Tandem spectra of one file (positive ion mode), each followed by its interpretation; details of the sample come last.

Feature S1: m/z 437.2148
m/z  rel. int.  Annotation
437.214  100  C21H34NaO8+ (precursor)
419.203  32  C21H32NaO7+
299.070  15
401.193  11
97.063  5  C4H10NaO+
114.053  3
420.215  3
300.074  3
383.183  2
137.058  2  C6H10NaO2+
175.110  2  C10H16NaO+
257.094  2
96.043  1
124.037  1
Identity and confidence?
C21H34NaO8+; most likely C21H34O8 as [M+Na]+. No structure assigned. RT 216 s.

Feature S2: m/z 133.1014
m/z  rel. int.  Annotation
133.101  100
105.070  86  C8H9+
91.054  26  C7H7+
106.073  6
131.086  4
79.054  4  C6H7+
55.055  2
What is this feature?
Composition C10H13+; not identified further. RT 217 s.

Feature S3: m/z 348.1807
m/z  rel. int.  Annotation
182.045  100  C8H8NO4+
330.170  82  C19H24NO4+
348.181  46  C19H26NO5+ (precursor)
154.050  13  C7H8NO3+
331.173  11
140.034  11  C6H6NO3+
112.039  10  C5H6NO2+
164.034  7  C8H6NO3+
183.048  5
312.159  5  C19H22NO3+
136.039  4  C7H6NO2+
133.101  4
302.176  4
107.086  4
Best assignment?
C19H26NO5+; most likely C19H25NO5 as [M+H]+. No structure assigned. RT 217 s.

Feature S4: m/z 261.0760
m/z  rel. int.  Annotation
261.076  100  C14H13O5+ (precursor)
217.086  75  C13H13O3+
233.081  36  C13H13O4+
243.065  28  C14H11O4+
219.065  22  C12H11O4+
191.070  16  C11H11O3+
215.070  16  C13H11O3+
55.018  12  C3H3O+
187.076  10  C12H11O2+
207.065  9  C11H11O4+
205.086  7  C12H13O3+
177.091  5  C11H13O2+
218.090  5
189.091  5  C12H13O2+
Which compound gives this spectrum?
Composition C14H13O5+; not identified further. RT 218 s.

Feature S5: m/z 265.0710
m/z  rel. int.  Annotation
219.065  100  C12H11O4+
203.070  93  C12H11O3+
175.075  74  C11H11O2+
265.071  67  C13H13O6+ (precursor)
247.060  59  C13H11O5+
191.070  58  C11H11O3+
168.078  21
163.075  19  C10H11O2+
221.081  14  C12H13O4+
109.101  14
247.169  13
209.081  13  C11H13O4+
95.086  12
247.133  12
What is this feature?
Composition C13H13O6+; not identified further. RT 220 s.

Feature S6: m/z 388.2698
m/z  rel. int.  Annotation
171.102  100  C9H15O3+
153.091  67  C9H13O2+
325.201  48  C18H29O5+
155.107  33  C9H15O2+
111.080  29  C7H11O+
317.138  27
137.096  25  C9H13O+
135.080  23  C9H11O+
289.180  21  C18H25O3+
307.190  21  C18H27O4+
370.167  21
335.150  21
197.117  20  C11H17O3+
137.060  16  C8H9O2+
Identity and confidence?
Ion formula probably C20H38NO6+. RT 220 s.

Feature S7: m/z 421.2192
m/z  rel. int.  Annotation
421.222  100  C21H34NaO7+ (precursor)
403.210  56  C21H32NaO6+
319.188  11  C17H28NaO4+
404.212  10
114.055  5
385.202  4
331.188  3  C18H28NaO4+
113.071  2
402.198  2
137.060  2
363.110  2
96.044  1
320.191  1
81.070  1
What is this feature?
C21H34NaO7+; most likely C21H34O7 as [M+Na]+. No structure assigned. RT 220 s.

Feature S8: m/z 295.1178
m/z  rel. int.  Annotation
241.086  100  C15H13O3+
259.097  96  C15H15O4+
277.107  51  C15H17O5+
203.107  34  C13H15O2+
217.086  31  C13H13O3+
231.102  27  C14H15O3+
295.118  26  C15H19O6+ (precursor)
193.050  16  C10H9O4+
121.065  14  C8H9O+
137.060  14  C8H9O2+
205.086  13  C12H13O3+
213.091  12  C14H13O2+
109.065  10  C7H9O+
69.034  9  C4H5O+
Identity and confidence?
C15H19O6+; most likely C15H18O6 as [M+H]+. No structure assigned. RT 222 s.
Structure candidates for C15H18O6 [M+H]+, most likely first: COc1cc(O)c2c(c1)C1CC(O)C(O)CC1(C)OC2=O 29%; Scytalol A, COc1cc(O)c2c(c1)C(O)C1CC(C)(O)OCC1C2=O 3%; other 68%

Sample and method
Species: Alternaria
Acquired on: Q Exactive
Sample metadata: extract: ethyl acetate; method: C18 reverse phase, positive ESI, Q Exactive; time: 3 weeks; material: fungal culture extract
Study: Chemical and Genetic Fungal Diversity
